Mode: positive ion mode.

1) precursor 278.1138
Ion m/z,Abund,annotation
70.066,38.9,C4H8N+
112.087,10.6,C5H10N3+
114.066,10.2,C4H8N3O+
120.045,9.0,C7H6NO+
141.066,18.1,C6H9N2O2+
149.024,27.9,C8H5O3+
149.075,11.6,
162.055,23.3,C9H8NO2+
176.071,10.2,C10H10NO2+
232.108,13.9,C12H14N3O2+
238.930,10.8,
260.104,81.5,C13H14N3O3+
261.107,10.8,
278.114,100.0,C13H16N3O4+ (precursor)
Assignment: The ion is C13H16N3O4+. Observed at 1.7 min.

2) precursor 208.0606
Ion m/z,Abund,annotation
162.055,100.0,C9H8NO2+
163.059,10.8,
208.061,15.2,C10H10NO4+ (precursor)
Assignment: The ion is C10H10NO4+. Observed at 1.7 min.

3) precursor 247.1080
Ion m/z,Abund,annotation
86.097,21.9,
144.081,13.7,C10H10N+
147.092,13.4,C9H11N2+
147.117,19.7,C11H15+
156.081,100.0,C11H10N+
157.084,16.7,
174.092,17.5,C11H12NO+
188.071,19.8,C11H10NO2+
193.122,13.0,
224.928,85.4,
229.097,13.3,C13H13N2O2+
230.049,18.2,
230.082,31.2,C13H12NO3+
247.108,42.4,C13H15N2O3+ (precursor)
Assignment: The ion is C13H15N2O3+. Observed at 1.8 min.

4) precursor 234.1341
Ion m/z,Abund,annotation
97.065,9.4,C6H9O+
101.060,9.8,C5H9O2+
104.071,100.0,C4H10NO2+
111.044,11.9,C6H7O2+
135.081,18.6,C9H11O+
153.091,37.9,C9H13O2+
173.081,14.5,C8H13O4+
181.086,15.5,C10H13O3+
193.930,17.3,
199.097,22.5,C10H15O4+
202.108,10.3,C9H16NO4+
216.124,15.2,C10H18NO4+
217.108,36.3,C10H17O5+
234.134,17.8,C10H20NO5+ (precursor)
Assignment: Ion C10H20NO5+, likely [M+H]+ of C10H19NO5; structure open. Observed at 1.8 min.
Ranked candidates for C10H19NO5 [M+H]+: 0.49 Methyl pantothenate, COC(=O)CCNC(=O)C(O)C(C)(C)CO; 0.51 other

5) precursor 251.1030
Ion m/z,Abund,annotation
86.097,2.0,
123.044,2.8,C7H7O2+
133.076,2.8,C8H9N2+
153.091,3.5,C9H13O2+
163.087,5.9,C9H11N2O+
175.087,5.4,C10H11N2O+
203.082,6.6,C11H11N2O2+
205.097,6.1,C11H13N2O2+
207.077,33.4,C10H11N2O3+
208.080,3.5,
221.092,5.6,C11H13N2O3+
233.092,57.3,C12H13N2O3+
234.096,6.8,
251.103,100.0,C12H15N2O4+ (precursor)
Assignment: The ion is C12H15N2O4+. Observed at 1.8 min.

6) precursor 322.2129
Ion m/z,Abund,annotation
84.081,7.5,C5H10N+
113.060,10.4,C6H9O2+
144.081,79.4,C10H10N+
151.123,7.7,C9H15N2+
173.108,7.0,C11H13N2+
186.092,16.1,
206.118,34.4,C12H16NO2+
258.113,7.9,
280.202,8.3,C15H26N3O2+
305.151,9.4,
305.186,9.9,C17H25N2O3+
306.134,16.5,
306.207,11.1,
322.213,100.0,C17H28N3O3+ (precursor)
Assignment: Best ion formula, uncertain: C17H28N3O3+. Observed at 1.8 min.

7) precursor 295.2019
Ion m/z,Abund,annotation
84.081,4.5,C5H10N+
88.076,6.5,C4H10NO+
100.076,2.4,
102.092,6.3,C5H12NO+
107.049,16.5,C7H7O+
149.060,6.1,C9H9O2+
206.118,100.0,C12H16NO2+
207.121,12.3,
251.103,7.9,
278.176,43.5,C16H24NO3+
279.179,9.6,
295.202,46.7,C16H27N2O3+ (precursor)
Assignment: The ion is C16H27N2O3+. Observed at 1.8 min.

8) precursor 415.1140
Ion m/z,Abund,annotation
162.055,74.0,C9H8NO2+
163.058,7.0,
208.061,100.0,C10H10NO4+
209.064,11.2,
Assignment: The ion is C20H19N2O8+. Observed at 1.8 min.

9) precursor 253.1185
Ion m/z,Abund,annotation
70.066,9.0,C4H8N+
109.065,6.5,C7H9O+
116.071,7.2,C5H10NO2+
136.076,12.2,C8H10NO+
139.050,15.8,C6H7N2O2+
153.055,15.6,C8H9O3+
162.055,74.3,C9H8NO2+
163.058,7.3,
208.061,100.0,C10H10NO4+
208.097,11.4,C11H14NO3+
209.064,11.0,
235.145,6.4,
237.946,10.3,
238.930,12.2,
Assignment: The ion is C12H17N2O4+. Observed at 1.8 min.

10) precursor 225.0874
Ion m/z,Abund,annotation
58.066,6.5,C3H8N+
60.081,4.7,
79.055,6.6,C6H7+
87.044,6.6,C4H7O2+
91.054,4.9,C7H7+
93.070,22.9,C7H9+
121.065,14.8,C8H9O+
162.055,100.0,C9H8NO2+
163.058,10.2,
165.055,19.7,C9H9O3+
178.050,5.3,C9H8NO3+
206.045,4.4,
208.061,79.0,C10H10NO4+
209.064,9.3,
Assignment: Ion C10H13N2O4+, likely [M+NH4]+ of C10H9NO4; structure open. Observed at 1.9 min.

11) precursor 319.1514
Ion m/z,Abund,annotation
60.056,2.5,
111.055,2.5,
132.045,3.4,
231.077,10.3,C12H11N2O3+
233.140,7.6,C12H17N4O+
259.119,22.2,C13H15N4O2+
260.123,3.2,
277.130,100.0,C13H17N4O3+
278.133,15.0,
284.114,7.8,C14H14N5O2+
301.141,2.6,
302.125,54.4,C14H16N5O3+
303.129,8.7,
319.152,82.1,C14H19N6O3+ (precursor)
Assignment: Best ion formula, uncertain: C14H19N6O3+. Observed at 1.9 min.

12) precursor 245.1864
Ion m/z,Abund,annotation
62.061,10.1,C2H8NO+
70.065,7.3,C4H8N+
81.070,6.7,C6H9+
86.097,100.0,C5H12N+
95.086,6.4,C7H11+
105.070,6.8,C8H9+
121.101,8.6,
128.107,20.0,C7H14NO+
131.086,9.3,C10H11+
162.136,7.1,
191.107,7.0,
210.149,54.3,C12H20NO2+
211.153,6.6,
228.160,73.2,C12H22NO3+
Assignment: Ion C12H25N2O3+, likely [M+NH4]+ of C12H21NO3; structure open. Observed at 2.0 min.

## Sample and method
Species: Mus musculus
Acquired on: Q Exactive
Preparation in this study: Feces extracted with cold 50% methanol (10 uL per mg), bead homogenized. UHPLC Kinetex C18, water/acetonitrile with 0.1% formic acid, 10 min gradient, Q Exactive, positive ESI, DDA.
Material: feces
Method: C18 positive mode DDA Q Exactive
Dataset: Maternal Infant Mouse Antibiotics
Accession: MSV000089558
